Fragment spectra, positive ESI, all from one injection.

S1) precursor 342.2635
55.0538: 5 (C4H7+)
57.0701: 7 (C4H9+)
60.0815: 5 (C3H10N+)
85.0277: 100 (C4H5O2+)
121.0986: 8
163.1448: 7
238.1286: 8
253.0976: 5
283.1890: 18 (C16H27O4+)
342.2622: 25 (C19H36NO4+ precursor)
[M+H]+ of CAR 12:1, C19H35NO4 (rule-based lipid annotation).

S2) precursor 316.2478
60.0815: 20 (C3H10N+)
81.0704: 2 (C6H9+)
85.0279: 100 (C4H5O2+)
85.1011: 2 (C6H13+)
86.0276: 2
155.1427: 10 (C10H19O+)
228.1212: 4
256.1104: 3
257.1732: 11 (C14H25O4+)
316.2454: 15 (C17H34NO4+ precursor)
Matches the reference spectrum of CAR 10:0: C17H33NO4, ion [M+H]+.

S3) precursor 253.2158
57.0701: 42 (C4H9+)
69.0695: 32 (C5H9+)
83.0857: 37 (C6H11+)
95.0858: 33 (C7H11+)
107.0848: 38 (C8H11+)
109.1008: 28 (C8H13+)
135.1172: 62 (C10H15+)
141.0902: 100 (C8H13O2+)
153.1262: 59 (C10H17O+)
209.1879: 27
C16H29O2+; most likely C16H28O2 as [M+H]+. No structure assigned.

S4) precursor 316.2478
60.0813: 12 (C3H10N+)
71.0859: 3 (C5H11+)
85.0282: 100 (C4H5O2+)
95.0846: 2 (C7H11+)
144.1012: 5 (C7H14NO2+)
155.1420: 4 (C10H19O+)
257.1732: 9 (C14H25O4+)
316.2467: 23 (C17H34NO4+ precursor)
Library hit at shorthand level: CAR 10:0 | C17H33NO4 | [M+H]+. Branching and the place of the chain on the backbone are not determined.

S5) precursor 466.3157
119.0877: 5
158.0798: 9 (C7H12NO3+)
159.1155: 9 (C12H15+)
213.1620: 12 (C16H21+)
319.2400: 23 (C24H31+)
337.2510: 35 (C24H33O+)
338.2675: 6
412.2832: 100 (C26H38NO3+)
413.2850: 13
430.2945: 17 (C26H40NO4+)
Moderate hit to glycocholic acid, CC(CCC(=O)NCC(=O)O)C1CCC2C3C(O)CC4CC(O)CCC4(C)C3CC(O)C12C; C26H43NO6 as [M+H]+. The formula is firmer than the structure.

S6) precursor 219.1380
84.9958: 55
91.0529: 43
117.0691: 93 (C9H9+)
121.0649: 66 (C8H9O+)
133.1015: 28 (C10H13+)
159.1161: 100 (C12H15+)
172.8608: 34
173.0464: 25
177.0915: 42 (C11H13O2+)
203.1406: 30
The ion is C14H19O2+.

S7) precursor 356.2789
58.0668: 5
60.0809: 23 (C3H10N+)
72.0817: 11
85.0283: 100 (C4H5O2+)
86.0319: 8
97.1005: 12 (C7H13+)
144.1002: 10
177.1641: 8 (C13H21+)
297.2047: 21 (C17H29O4+)
356.2780: 61 (C20H38NO4+ precursor)
Lipid: CAR 13:1 (C20H37NO4, [M+H]+). The chain is known only by its carbons and double bonds.

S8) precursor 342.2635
60.0816: 14 (C3H10N+)
83.0862: 4 (C6H11+)
85.0283: 100 (C4H5O2+)
86.0298: 3
99.0801: 4 (C6H11O+)
109.1003: 3
144.0998: 4
181.1581: 6 (C12H21O+)
283.1911: 9 (C16H27O4+)
342.2636: 29 (C19H36NO4+ precursor)
acylcarnitine; CAR 12:1; C19H35NO4; [M+H]+.

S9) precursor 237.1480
43.0548: 28 (C3H7+)
69.0695: 23 (C5H9+)
95.0850: 15 (C7H11+)
111.0806: 26 (C7H11O+)
123.1177: 15
135.0790: 25
147.9252: 16
149.0589: 17 (C9H9O2+)
181.0808: 15
195.1369: 100 (C12H19O2+)
The ion is C14H21O3+.

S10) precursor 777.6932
335.2044: 4
477.8823: 4
629.1415: 6
633.7586: 14
686.7136: 6
731.6869: 100 (C46H92NaO4+)
732.6898: 4
745.6894: 5
760.6677: 8
777.6898: 48 (C47H94NaO6+ precursor)
The ion is C47H94NaO6+. Likely class: Carboxylic acids and derivatives.

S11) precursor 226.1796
43.0544: 81 (C3H7+)
55.0557: 42
57.0704: 93 (C4H9+)
67.0541: 45 (C5H7+)
69.0702: 64 (C5H9+)
81.0698: 100 (C6H9+)
83.0855: 67 (C6H11+)
95.0865: 49
97.1002: 63 (C7H13+)
107.0858: 64 (C8H11+)
The ion is C13H24NO2+.

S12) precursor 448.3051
76.0403: 22
158.0787: 17
224.1250: 10
225.1642: 19 (C17H21+)
227.1762: 18
319.2419: 45 (C24H31+)
337.2507: 53 (C24H33O+)
355.2669: 9
412.2812: 100 (C26H38NO3+)
413.2819: 17
The ion is C26H42NO5+.

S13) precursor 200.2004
43.0548: 27 (C3H7+)
57.0693: 24 (C4H9+)
70.0643: 14 (C4H8N+)
71.0489: 39 (C4H7O+)
88.0759: 78 (C4H10NO+)
100.9311: 12
130.1591: 92 (C8H20N+)
144.1385: 45 (C8H18NO+)
168.8676: 19
200.2008: 100 (C12H26NO+ precursor)
C12H26NO+; most likely C12H25NO as [M+H]+. No structure assigned.
Candidates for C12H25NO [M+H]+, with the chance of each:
N,N-dibutylbutanamide, CCCCN(CCCC)C(=O)CCC, p=0.47
none of these, p=0.53

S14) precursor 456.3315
60.0818: 9
74.0967: 4 (C4H12N+)
85.0285: 11 (C4H5O2+)
121.1018: 5 (C9H13+)
130.1537: 4
133.1001: 5 (C10H13+)
241.1936: 4 (C18H25+)
277.2143: 9 (C18H29O2+)
379.2454: 5 (C22H35O5+)
456.3303: 100 (C25H46NO6+ precursor)
CAR 18:2;O2, C25H45NO6, [M+H]+; acylcarnitine by its class-specific fragments.

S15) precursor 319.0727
121.0285: 11 (C7H5O2+)
138.9942: 30 (C7H4ClO+ from *C(=O)c1ccc(Cl)cc1)
233.0355: 100 (C13H10ClO2+ from *Oc1ccc(C(=O)c2ccc(Cl)cc2)cc1)
234.0374: 3
C17H15ClO4, seen as [M+H]+; assigned to Fenofibric acid, CC(C)(Oc1ccc(C(=O)c2ccc(Cl)cc2)cc1)C(=O)O.
Candidates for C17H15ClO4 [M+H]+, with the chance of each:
Fenofibric acid, CC(C)(Oc1ccc(C(=O)c2ccc(Cl)cc2)cc1)C(=O)O, p=0.97
none of these, p=0.03

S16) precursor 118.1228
44.0500: 46 (C2H6N+)
45.0345: 21
46.0652: 5 (C2H8N+)
58.0655: 86 (C3H8N+)
59.0732: 100
72.0812: 35 (C4H10N+)
72.9366: 6
74.0970: 14 (C4H12N+)
100.1122: 26 (C6H14N+)
118.1212: 16 (C6H16NO+ precursor)
The ion is C6H16NO+.

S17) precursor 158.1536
41.0391: 35 (C3H5+)
46.0292: 100 (CH4NO+)
53.9478: 3
57.0701: 89 (C4H9+)
57.9347: 6
96.9370: 6
98.9613: 8
102.0910: 39 (C5H12NO+)
116.9763: 3
158.1534: 27 (C9H20NO+ precursor)
C9H20NO+; most likely C9H19NO as [M+H]+. No structure assigned. Likely class: Carboxylic acids and derivatives.

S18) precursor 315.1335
60.0820: 17
85.0285: 57 (C4H5O2+)
210.0885: 12 (C11H14O4+•)
223.9122: 10
227.1171: 100 (C14H15N2O+)
255.1084: 33
269.1294: 64 (C16H17N2O2+)
272.1149: 30 (C15H16N2O3+•)
287.1344: 22
297.1202: 12
C17H19N2O4+; most likely C17H18N2O4 as [M+H]+. No structure assigned.
Candidates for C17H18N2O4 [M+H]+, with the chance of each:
C=CC1=C(C)C(=O)NC1=Cc1[nH]c(C=O)c(CCC(=O)O)c1C, p=0.18
C=CC1=C(C)C(=Cc2[nH]c(C=O)c(CCC(=O)O)c2C)NC1=O, p=0.09
none of these, p=0.73

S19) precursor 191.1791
43.0545: 37 (C3H7+)
55.0546: 46 (C4H7+)
69.0699: 49 (C5H9+)
83.0858: 34 (C6H11+)
91.0538: 46 (C7H7+)
93.0697: 50 (C7H9+)
107.0858: 39 (C8H11+)
119.0851: 36 (C9H11+)
121.1009: 54 (C9H13+)
135.1163: 100 (C10H15+)
The ion is C14H23+.

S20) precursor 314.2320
60.0808: 16 (C3H10N+)
69.0700: 4
83.0853: 3
85.0284: 100 (C4H5O2+)
144.1003: 2
147.0111: 2
153.1250: 4
240.8889: 2
314.2312: 18 (C17H32NO4+ precursor)
The ion is C17H32NO4+.

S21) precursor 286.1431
86.0966: 4 (C5H12N+ from *N1CCCCC1)
112.0752: 7 (C6H10NO+ from *C(=O)N1CCCCC1)
115.0535: 6 (C9H7+)
135.0439: 20 (C8H7O2+)
143.0491: 7 (C10H7O+)
164.8729: 4
171.0433: 8 (C11H7O2+)
173.0565: 4
201.0539: 100 (C12H9O3+ from *C(=O)C=CC=Cc1ccc2c(c1)OCO2)
286.1433: 32 (C17H20NO3+ precursor)
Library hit: Piperine; C17H19NO3; [M+H]+; c1cc(C=CC=CC(=O)N2CCCCC2)cc2c1OCO2. Regioisomers cannot be ruled out by MS2.

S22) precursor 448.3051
125.0568: 19
147.1163: 20 (C11H15+)
199.1501: 18
245.1519: 20 (C16H21O2+)
309.2562: 90 (C23H33+)
337.2520: 51 (C24H33O+)
355.2628: 100 (C24H35O2+)
356.2654: 28
430.2947: 66 (C26H40NO4+)
448.3042: 57 (C26H42NO5+ precursor)
C26H42NO5+; most likely C26H41NO5 as [M+H]+. No structure assigned.
Candidates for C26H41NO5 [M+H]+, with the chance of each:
CC(CCC(=O)NCC(=O)O)C1CCC2C3CCC4CC(O)CCC4(C)C3CC(=O)C12C (in silico), p=0.15
7-oxo-glycolithocholate, CC(CCC(=O)NCC(=O)O)C1CCC2C3C(=O)CC4CC(O)CCC4(C)C3CCC12C, p=0.03
none of these, p=0.82

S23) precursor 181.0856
43.0545: 29 (C3H7+)
71.0492: 100 (C4H7O+)
79.0543: 28 (C6H7+)
93.0690: 22 (C7H9+)
121.0283: 36 (C7H5O2+)
135.0439: 21 (C8H7O2+)
139.0380: 50 (C7H7O3+)
153.0545: 22 (C8H9O3+)
163.0753: 29 (C10H11O2+)
181.0845: 45 (C10H13O3+ precursor)
C10H13O3+; most likely C10H12O3 as [M+H]+. No structure assigned.

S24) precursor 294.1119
77.0399: 3
103.0541: 84 (C8H7+)
104.0569: 2
117.0692: 7 (C9H9+)
167.0829: 4
206.0968: 15 (C15H12N+)
234.0899: 44 (C16H12NO+ from *Cc1nc(-c2ccccc2)c(-c2ccccc2)o1)
276.1004: 100 (C18H14NO2+)
277.1058: 4
294.1113: 34 (C18H16NO3+ precursor)
oxaprozin, C18H15NO3, [M+H]+, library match (level 2). SMILES c1cccc(-c2oc(CCC(=O)O)nc2-c2ccccc2)c1 Isomers are not excluded.

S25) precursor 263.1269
55.0548: 100 (C4H7+)
57.0696: 9 (C4H9+)
79.0544: 9 (C6H7+)
83.0857: 28 (C6H11+)
107.0499: 9 (C7H7O+)
129.0914: 4
135.0430: 96 (C8H7O2+)
157.8741: 9
173.8706: 4
201.8628: 20
The ion is C15H19O4+.
Candidates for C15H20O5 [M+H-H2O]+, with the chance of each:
3-(4-carboxy-4-methylpentoxy)-4-methylbenzoic acid, Cc1ccc(C(=O)O)cc1OCCCC(C)(C)C(=O)O, p=0.30
none of these, p=0.70

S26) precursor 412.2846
76.0392: 21 (C2H6NO2+)
100.1117: 18 (C6H14N+)
145.0997: 29
175.1478: 18 (C13H19+)
209.1306: 26 (C16H17+)
223.1493: 17
225.1623: 22 (C17H21+)
319.2406: 76 (C24H31+)
337.2510: 67 (C24H33O+)
412.2835: 100 (C26H38NO3+ precursor)
C26H38NO3+; most likely C26H41NO5 as [M+H-2H2O]+. No structure assigned.

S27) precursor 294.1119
103.0541: 62 (C8H7+)
117.0702: 7 (C9H9+)
206.0956: 25 (C15H12N+)
234.0907: 51 (C16H12NO+ from *Cc1nc(-c2ccccc2)c(-c2ccccc2)o1)
235.0929: 3
276.1014: 100 (C18H14NO2+)
277.1046: 3
294.1115: 22 (C18H16NO3+ precursor)
C18H15NO3, seen as [M+H]+. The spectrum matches oxaprozin, O=C(O)CCc1nc(-c2ccccc2)c(-c2ccccc2)o1 (MSI level 2).

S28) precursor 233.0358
65.0382: 5 (C5H5+)
93.0328: 5 (C6H5O+)
97.0621: 3
110.9984: 8 (C6H4Cl+)
121.0275: 58 (C7H5O2+)
127.8630: 5
138.9942: 100 (C7H4ClO+)
143.8575: 4
191.9143: 3
233.0344: 18 (C13H10ClO2+ precursor)
C13H10ClO2+; most likely C13H9ClO2 as [M+H]+. No structure assigned.
Candidates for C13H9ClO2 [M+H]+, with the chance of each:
4-Chloro-4'-hydroxybenzophenone, O=C(c1ccc(O)cc1)c1ccc(Cl)cc1, p=0.07
(4-chlorophenyl)-(2-hydroxyphenyl)methanone, O=C(c1ccc(Cl)cc1)c1ccccc1O, p=0.04
none of these, p=0.89

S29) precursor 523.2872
81.0695: 5 (C6H9+)
217.0305: 12 (C6H10NaO7+)
329.2426: 13 (C20H34NaO2+)
339.1703: 4
341.0236: 6
347.2538: 100 (C20H36NaO3+)
348.2582: 8
429.1227: 5
523.2847: 63 (C26H44NaO9+ precursor)
C26H44NaO9+; most likely C26H44O9 as [M+Na]+. No structure assigned.

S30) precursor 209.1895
43.0182: 53 (C2H3O+)
43.0550: 100 (C3H7+)
57.0707: 45 (C4H9+)
59.0493: 56 (C3H7O+)
95.0856: 73 (C7H11+)
107.0847: 61 (C8H11+)
109.0998: 61
135.1166: 73 (C10H15+)
153.1268: 66 (C10H17O+)
209.1901: 42 (C14H25O+ precursor)
The ion is C14H25O+.

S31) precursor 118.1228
44.0499: 51 (C2H6N+)
45.0339: 25 (C2H5O+)
46.0655: 5 (C2H8N+)
58.0654: 70 (C3H8N+)
59.0732: 100
72.0812: 46 (C4H10N+)
72.9360: 9
74.0970: 16 (C4H12N+)
100.1120: 42 (C6H14N+)
118.1216: 16 (C6H16NO+ precursor)
The ion is C6H16NO+.

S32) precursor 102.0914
41.0393: 100 (C3H5+)
45.0343: 23 (C2H5O+)
46.0291: 60 (CH4NO+)
56.0505: 24
57.0701: 31 (C4H9+)
58.0653: 49 (C3H8N+)
60.9865: 22
72.9367: 37
73.9369: 72
84.9595: 14
The ion is C5H12NO+.

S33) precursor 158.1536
41.0394: 31 (C3H5+)
46.0295: 100 (CH4NO+)
57.0706: 74 (C4H9+)
57.9352: 25
72.9862: 14
74.0598: 9 (C3H8NO+)
96.9370: 22
98.9600: 15
102.0907: 22 (C5H12NO+)
116.9757: 9
C9H20NO+; most likely C9H19NO as [M+H]+. No structure assigned.
Candidates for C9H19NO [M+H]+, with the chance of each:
N,N-dibutylformamide, CCCCN(C=O)CCCC, p=0.17
N,N-bis(2-methylpropyl)formamide, CC(C)CN(C=O)CC(C)C, p=0.06
none of these, p=0.77

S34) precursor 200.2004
43.0541: 16 (C3H7+)
57.0701: 26 (C4H9+)
71.0482: 35 (C4H7O+)
74.0971: 24 (C4H12N+)
84.9602: 17
88.0749: 59 (C4H10NO+)
108.0430: 16
130.1583: 100 (C8H20N+)
144.1374: 62 (C8H18NO+)
200.2004: 84 (C12H26NO+ precursor)
C12H26NO+; most likely C12H25NO as [M+H]+. No structure assigned.
Candidates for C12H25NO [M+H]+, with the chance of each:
N,N-dibutylbutanamide, CCCCN(CCCC)C(=O)CCC, p=0.47
none of these, p=0.53

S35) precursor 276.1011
103.0539: 100 (C8H7+)
117.0700: 5 (C9H9+)
206.0944: 19
234.0909: 13 (C16H12NO+)
276.1009: 14 (C18H14NO2+ precursor)
C18H15NO3, seen as [M+H-H2O]+; assigned to oxaprozin, O=C(O)CCc1nc(-c2ccccc2)c(-c2ccccc2)o1.
Candidates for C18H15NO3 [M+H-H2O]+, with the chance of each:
oxaprozin, O=C(O)CCc1nc(-c2ccccc2)c(-c2ccccc2)o1, p=0.91
none of these, p=0.09

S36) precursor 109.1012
41.0389: 52 (C3H5+)
43.0547: 39 (C3H7+)
46.9871: 19
55.0540: 51 (C4H7+)
65.0392: 28 (C5H5+)
67.0545: 100 (C5H7+)
69.0690: 10 (C5H9+)
76.9975: 10
81.0696: 54 (C6H9+)
109.1002: 29 (C8H13+ precursor)
The ion is C8H13+.

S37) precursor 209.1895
57.0697: 67 (C4H9+)
69.0702: 54 (C5H9+)
95.0844: 44 (C7H11+)
97.0656: 37 (C6H9O+)
107.0847: 47 (C8H11+)
109.1018: 49 (C8H13+)
121.1015: 47 (C9H13+)
125.0952: 51 (C8H13O+)
194.1284: 39
209.1882: 100 (C14H25O+ precursor)
The ion is C14H25O+.

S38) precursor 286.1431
55.0185: 8
84.0795: 17
86.0966: 14 (C5H12N+ from *N1CCCCC1)
112.0760: 13 (C6H10NO+ from *C(=O)N1CCCCC1)
115.0555: 6
135.0435: 20 (C8H7O2+)
143.0485: 6 (C10H7O+)
171.0423: 23
201.0532: 100 (C12H9O3+ from *C(=O)C=CC=Cc1ccc2c(c1)OCO2)
286.1418: 36 (C17H20NO3+ precursor)
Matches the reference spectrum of Piperine. Formula C17H19NO3, ion [M+H]+, structure O=C(C=CC=Cc1ccc2c(c1)OCO2)N1CCCCC1.

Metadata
Species: Homo sapiens
MS platform: 6545 Q-TOF LC/MS
Study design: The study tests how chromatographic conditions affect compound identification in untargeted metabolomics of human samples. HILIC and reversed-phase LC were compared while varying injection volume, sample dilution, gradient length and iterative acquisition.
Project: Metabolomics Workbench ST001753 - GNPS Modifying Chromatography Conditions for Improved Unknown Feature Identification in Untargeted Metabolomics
